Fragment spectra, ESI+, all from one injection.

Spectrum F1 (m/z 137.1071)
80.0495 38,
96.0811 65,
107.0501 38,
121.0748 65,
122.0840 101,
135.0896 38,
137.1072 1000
Composition C8H13N2+; not identified further. Class: Diazines. Eluted at 1.4 min.

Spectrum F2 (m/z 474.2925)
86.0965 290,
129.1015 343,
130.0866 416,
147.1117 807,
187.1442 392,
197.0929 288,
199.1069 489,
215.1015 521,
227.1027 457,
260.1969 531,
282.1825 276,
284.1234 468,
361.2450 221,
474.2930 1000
C21H40N5O7+; most likely C21H39N5O7 as [M+H]+. No structure assigned. Class: Carboxylic acids and derivatives. Eluted at 1.5 min.
Ranked candidates for C21H39N5O7 [M+H]+: CC(=O)NC(C)C(=O)NC(C(=O)NC(CC(C)C)C(=O)NC(CCCCN)C(=O)O)C(C)O (in silico) 0.13; none of these 0.87

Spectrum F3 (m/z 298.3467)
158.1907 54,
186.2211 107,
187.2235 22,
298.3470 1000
Composition C20H44N+; not identified further. Eluted at 7.3 min.

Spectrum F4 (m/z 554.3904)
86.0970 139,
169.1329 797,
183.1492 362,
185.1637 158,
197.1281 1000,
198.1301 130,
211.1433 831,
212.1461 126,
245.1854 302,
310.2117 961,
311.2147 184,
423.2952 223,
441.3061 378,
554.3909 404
C28H52N5O6+; most likely C28H51N5O6 as [M+H]+. No structure assigned. Eluted at 4.4 min.

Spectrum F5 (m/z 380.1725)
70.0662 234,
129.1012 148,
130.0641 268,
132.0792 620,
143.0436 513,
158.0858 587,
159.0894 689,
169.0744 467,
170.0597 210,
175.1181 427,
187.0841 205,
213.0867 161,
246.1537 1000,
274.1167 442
Best formula C17H22FN5O4 as [M+H]+; not identified further. Eluted at 3.1 min.

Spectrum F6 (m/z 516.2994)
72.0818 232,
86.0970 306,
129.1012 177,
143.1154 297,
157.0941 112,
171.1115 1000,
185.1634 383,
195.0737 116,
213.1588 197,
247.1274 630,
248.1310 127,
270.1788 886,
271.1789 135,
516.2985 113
C23H42N5O8+; most likely C23H41N5O8 as [M+H]+. No structure assigned. Eluted at 3.6 min.

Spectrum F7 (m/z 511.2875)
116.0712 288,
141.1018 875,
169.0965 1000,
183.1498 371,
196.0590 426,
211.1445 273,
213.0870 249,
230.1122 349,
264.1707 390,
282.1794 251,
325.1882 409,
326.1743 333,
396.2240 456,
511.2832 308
C23H39N6O7+; most likely C23H38N6O7 as [M+H]+. No structure assigned. Eluted at 2.8 min.
Ranked candidates for C23H38N6O7 [M+H]+: CC(C)CC(NC(=O)C1CCCN1C(=O)C(C)N)C(=O)NC(CC(N)=O)C(=O)N1CCCC1C(=O)O (in silico) 0.17; none of these 0.83

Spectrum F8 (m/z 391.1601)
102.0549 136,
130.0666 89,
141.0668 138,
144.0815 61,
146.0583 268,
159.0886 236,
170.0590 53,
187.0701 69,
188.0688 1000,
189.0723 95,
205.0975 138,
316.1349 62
C18H23N4O6+; most likely C18H22N4O6 as [M+H]+. No structure assigned. Class: Carboxylic acids and derivatives. Eluted at 2.3 min.
Ranked candidates for C18H22N4O6 [M+H]+: NCC(=O)NC(CCC(=O)O)C(=O)NC(Cc1c[nH]c2ccccc12)C(=O)O 0.30; NC(CCC(=O)O)C(=O)NCC(=O)NC(Cc1c[nH]c2ccccc12)C(=O)O 0.05; none of these 0.65

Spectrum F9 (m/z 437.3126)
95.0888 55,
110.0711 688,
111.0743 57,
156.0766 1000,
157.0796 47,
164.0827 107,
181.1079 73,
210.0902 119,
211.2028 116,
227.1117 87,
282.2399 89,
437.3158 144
C23H41N4O4+; most likely C23H40N4O4 as [M+H]+. No structure assigned. Eluted at 6.1 min.
Ranked candidates for C23H40N4O4 [M+H]+: CCCCCCCCCCCCCC(=O)NCCC(=O)NC(Cc1cnc[nH]1)C(=O)O (in silico) 0.22; none of these 0.78

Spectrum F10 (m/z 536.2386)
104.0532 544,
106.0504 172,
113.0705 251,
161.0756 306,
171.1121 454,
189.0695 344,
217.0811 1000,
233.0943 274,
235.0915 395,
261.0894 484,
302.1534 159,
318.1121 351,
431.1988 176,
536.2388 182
C21H38N5O9S+; most likely C21H37N5O9S as [M+H]+. No structure assigned. Eluted at 2.3 min.

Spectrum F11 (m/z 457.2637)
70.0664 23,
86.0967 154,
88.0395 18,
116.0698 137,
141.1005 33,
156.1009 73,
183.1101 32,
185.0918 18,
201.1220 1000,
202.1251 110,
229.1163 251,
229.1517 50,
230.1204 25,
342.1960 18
No annotation. Eluted at 3.7 min.

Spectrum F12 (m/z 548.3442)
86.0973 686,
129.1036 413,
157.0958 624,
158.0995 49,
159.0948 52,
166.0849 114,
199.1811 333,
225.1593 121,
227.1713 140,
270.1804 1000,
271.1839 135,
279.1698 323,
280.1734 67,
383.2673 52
C28H46N5O6+; most likely C28H45N5O6 as [M+H]+. No structure assigned. Eluted at 4.5 min.

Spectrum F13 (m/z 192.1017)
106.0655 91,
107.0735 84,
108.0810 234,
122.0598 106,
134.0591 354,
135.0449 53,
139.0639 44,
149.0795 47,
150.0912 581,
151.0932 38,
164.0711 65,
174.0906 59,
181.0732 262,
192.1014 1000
Composition C11H14NO2+; not identified further. Eluted at 2.7 min.

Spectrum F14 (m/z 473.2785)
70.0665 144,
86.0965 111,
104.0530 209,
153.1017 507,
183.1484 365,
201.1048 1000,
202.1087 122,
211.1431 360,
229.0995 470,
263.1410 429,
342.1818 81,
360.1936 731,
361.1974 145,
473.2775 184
C22H41N4O5S+; most likely C22H40N4O5S as [M+H]+. No structure assigned. Eluted at 4.2 min.
Ranked candidates for C22H40N4O5S [M+H]+: CCC(C)C(N)C(=O)N1CCCC1C(=O)NC(CCSC)C(=O)NC(CC(C)C)C(=O)O (in silico) 0.04; CCC(C)C(N)C(=O)N1CCCC1C(=O)NC(CCSC)C(=O)NC(C(=O)O)C(C)CC (in silico) 0.04; CCC(C)C(NC(=O)C(CCSC)NC(=O)C1CCCN1C(=O)C(N)CC(C)C)C(=O)O (in silico) 0.03; none of these 0.89

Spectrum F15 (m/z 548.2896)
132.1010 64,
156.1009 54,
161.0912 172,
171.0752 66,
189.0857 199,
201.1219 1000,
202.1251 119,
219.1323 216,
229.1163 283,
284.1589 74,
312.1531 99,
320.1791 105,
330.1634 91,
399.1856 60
C23H42N5O10+; most likely C23H41N5O10 as [M+H]+. No structure assigned. Eluted at 3.6 min.

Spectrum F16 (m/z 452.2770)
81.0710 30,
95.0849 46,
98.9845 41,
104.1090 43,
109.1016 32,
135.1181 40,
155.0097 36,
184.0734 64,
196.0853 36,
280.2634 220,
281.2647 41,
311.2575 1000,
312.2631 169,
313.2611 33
Composition C21H43NO7P+; not identified further. Class: Glycerophospholipids. Eluted at 6.5 min.

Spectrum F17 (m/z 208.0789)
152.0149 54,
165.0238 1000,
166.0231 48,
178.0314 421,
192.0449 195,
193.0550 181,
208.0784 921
C11H14NOS+; most likely C11H13NOS as [M+H]+. No structure assigned. Eluted at 5.6 min.

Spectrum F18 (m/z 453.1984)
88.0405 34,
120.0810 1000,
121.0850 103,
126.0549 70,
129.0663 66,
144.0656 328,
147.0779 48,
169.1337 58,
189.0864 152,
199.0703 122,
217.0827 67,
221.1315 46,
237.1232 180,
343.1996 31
C20H29N4O8+; most likely C20H28N4O8 as [M+H]+. No structure assigned. Eluted at 1.6 min.

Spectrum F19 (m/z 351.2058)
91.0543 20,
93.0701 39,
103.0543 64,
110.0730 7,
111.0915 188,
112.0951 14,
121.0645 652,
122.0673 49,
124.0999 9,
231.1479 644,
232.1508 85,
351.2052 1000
Composition C22H27N2O2+; not identified further. Eluted at 4.0 min.

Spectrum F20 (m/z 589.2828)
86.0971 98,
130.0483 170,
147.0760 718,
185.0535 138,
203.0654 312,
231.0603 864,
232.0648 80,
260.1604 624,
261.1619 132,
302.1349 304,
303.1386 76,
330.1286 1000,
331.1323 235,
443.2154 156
C24H41N6O11+; most likely C24H40N6O11 as [M+H]+. No structure assigned. Eluted at 1.6 min.

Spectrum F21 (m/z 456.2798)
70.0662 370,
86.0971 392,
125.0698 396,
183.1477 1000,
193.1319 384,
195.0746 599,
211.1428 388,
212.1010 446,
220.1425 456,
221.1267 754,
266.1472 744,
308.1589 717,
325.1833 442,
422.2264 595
C21H38N5O6+; most likely C21H37N5O6 as [M+H]+. No structure assigned. Eluted at 3.7 min.
Ranked candidates for C21H37N5O6 [M+H]+: CC(C)CC(NC(=O)C(CC(C)C)NC(=O)C1CCCN1C(=O)C(N)CC(N)=O)C(=O)O (in silico) 0.06; CCC(C)C(NC(=O)C(CC(C)C)NC(=O)C1CCCN1C(=O)C(N)CC(N)=O)C(=O)O (in silico) 0.04; CCC(C)C(NC(=O)C1CCCN1C(=O)C(N)CC(N)=O)C(=O)NC(CC(C)C)C(=O)O (in silico) 0.03; none of these 0.87

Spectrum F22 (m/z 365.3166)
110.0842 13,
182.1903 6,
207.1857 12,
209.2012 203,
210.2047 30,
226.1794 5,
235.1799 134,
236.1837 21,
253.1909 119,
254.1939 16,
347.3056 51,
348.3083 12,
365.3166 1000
Composition C22H41N2O2+; not identified further. Eluted at 7.2 min.

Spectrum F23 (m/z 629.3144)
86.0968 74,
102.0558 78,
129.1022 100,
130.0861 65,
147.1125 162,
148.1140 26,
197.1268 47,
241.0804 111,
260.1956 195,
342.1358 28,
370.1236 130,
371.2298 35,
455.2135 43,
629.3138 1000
C27H45N6O11+; most likely C27H44N6O11 as [M+H]+. No structure assigned. Eluted at 1.4 min.
Ranked candidates: CCC(C)C(NC(=O)C(CCC(=O)O)NC(=O)C(CCC(=O)O)NC(=O)C1CCC(=O)N1)C(=O)NC(CCCCN)C(=O)O as [M+H]+ (in silico) 0.08; CC(C)CC(NC(=O)C(CCC(=O)O)NC(=O)C(CCC(=O)O)NC(=O)C1CCC(=O)N1)C(=O)NC(CCCCN)C(=O)O as [M+H]+ (in silico) 0.07; CC(C)CC(NC(=O)C(CCC(=O)O)NC(=O)C(CCC(=O)O)NC(=O)C(N)CCC(=O)O)C(=O)NC(CCCCN)C(=O)O as [M+H-H2O]+ 0.03; none of these 0.82

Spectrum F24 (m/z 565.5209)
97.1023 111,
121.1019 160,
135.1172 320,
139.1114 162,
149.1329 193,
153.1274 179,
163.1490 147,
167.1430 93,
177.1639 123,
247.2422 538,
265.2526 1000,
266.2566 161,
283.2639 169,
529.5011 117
Composition C36H69O4+; not identified further. Class: Fatty Acyls. Eluted at 9.0 min.

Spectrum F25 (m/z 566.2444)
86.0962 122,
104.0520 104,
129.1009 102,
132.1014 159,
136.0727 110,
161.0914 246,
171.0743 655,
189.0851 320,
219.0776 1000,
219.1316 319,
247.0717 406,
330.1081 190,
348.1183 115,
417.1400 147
C22H40N5O10S+; most likely C22H39N5O10S as [M+H]+. No structure assigned. Eluted at 3.3 min.

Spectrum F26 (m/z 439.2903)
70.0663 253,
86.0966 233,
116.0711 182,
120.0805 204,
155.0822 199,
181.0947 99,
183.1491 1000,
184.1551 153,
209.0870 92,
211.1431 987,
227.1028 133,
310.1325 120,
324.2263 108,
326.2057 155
C22H39N4O5+; most likely C22H38N4O5 as [M+H]+. No structure assigned. Eluted at 3.8 min.
Ranked candidates for C22H38N4O5 [M+H]+: CC(C)CC(N)C(=O)N1CCCC1C(=O)NC(CC(C)C)C(=O)N1CCCC1C(=O)O (in silico) 0.07; CCC(C)C(N)C(=O)N1CCCC1C(=O)NC(CC(C)C)C(=O)N1CCCC1C(=O)O (in silico) 0.04; CCC(C)C(NC(=O)C1CCCN1C(=O)C(N)CC(C)C)C(=O)N1CCCC1C(=O)O (in silico) 0.03; none of these 0.86

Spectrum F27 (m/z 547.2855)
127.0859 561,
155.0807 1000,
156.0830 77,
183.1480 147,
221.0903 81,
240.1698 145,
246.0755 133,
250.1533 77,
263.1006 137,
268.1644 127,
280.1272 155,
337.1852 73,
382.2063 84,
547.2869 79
C26H39N6O7+; most likely C26H38N6O7 as [M+H]+. No structure assigned. Eluted at 3.9 min.
Ranked candidates for C26H38N6O7 [M+H]+: CC(C)CC(NC(=O)C1CCCN1C(=O)CN)C(=O)NC(CC(N)=O)C(=O)NC(Cc1ccccc1)C(=O)O (in silico) 0.15; none of these 0.85

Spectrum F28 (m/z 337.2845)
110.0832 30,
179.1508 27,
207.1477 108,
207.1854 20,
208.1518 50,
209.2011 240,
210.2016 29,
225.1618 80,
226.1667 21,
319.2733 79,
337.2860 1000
Composition C20H37N2O2+; not identified further. Eluted at 6.5 min.

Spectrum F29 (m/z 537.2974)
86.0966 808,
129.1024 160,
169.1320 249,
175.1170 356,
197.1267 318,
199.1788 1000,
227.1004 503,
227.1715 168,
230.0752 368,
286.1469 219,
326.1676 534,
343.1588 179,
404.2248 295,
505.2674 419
Not annotated. Eluted at 3.4 min.

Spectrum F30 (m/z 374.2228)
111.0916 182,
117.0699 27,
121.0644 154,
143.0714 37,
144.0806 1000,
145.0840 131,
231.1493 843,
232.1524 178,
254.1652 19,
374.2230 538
Composition C24H28N3O+; not identified further. Class: Indoles and derivatives. Eluted at 4.7 min.

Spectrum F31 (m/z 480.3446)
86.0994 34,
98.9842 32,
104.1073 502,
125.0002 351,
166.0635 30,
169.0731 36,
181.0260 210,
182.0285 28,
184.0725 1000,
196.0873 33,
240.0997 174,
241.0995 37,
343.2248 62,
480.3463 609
C24H51NO6P+; most likely C24H50NO6P as [M+H]+. No structure assigned. Class: Glycerophospholipids. Eluted at 7.2 min.

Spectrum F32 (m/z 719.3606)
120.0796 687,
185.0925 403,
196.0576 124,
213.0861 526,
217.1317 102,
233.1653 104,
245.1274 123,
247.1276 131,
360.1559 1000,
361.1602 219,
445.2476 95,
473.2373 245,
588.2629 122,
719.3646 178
C34H51N6O11+; most likely C34H50N6O11 as [M+H]+. No structure assigned. Eluted at 4.4 min.

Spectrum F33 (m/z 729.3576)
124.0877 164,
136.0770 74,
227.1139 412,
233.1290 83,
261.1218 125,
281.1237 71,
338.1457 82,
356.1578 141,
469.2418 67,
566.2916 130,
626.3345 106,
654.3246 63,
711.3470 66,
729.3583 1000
C34H49N8O10+; most likely C34H48N8O10 as [M+H]+. No structure assigned. Eluted at 2.3 min.

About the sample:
Source given for the study: food metagenome
Mass spectrometer: maXis
This injection: material: beef; method: C18 reversed-phase UHPLC, maXis Impact, positive mode; extract: ethanol
Dataset: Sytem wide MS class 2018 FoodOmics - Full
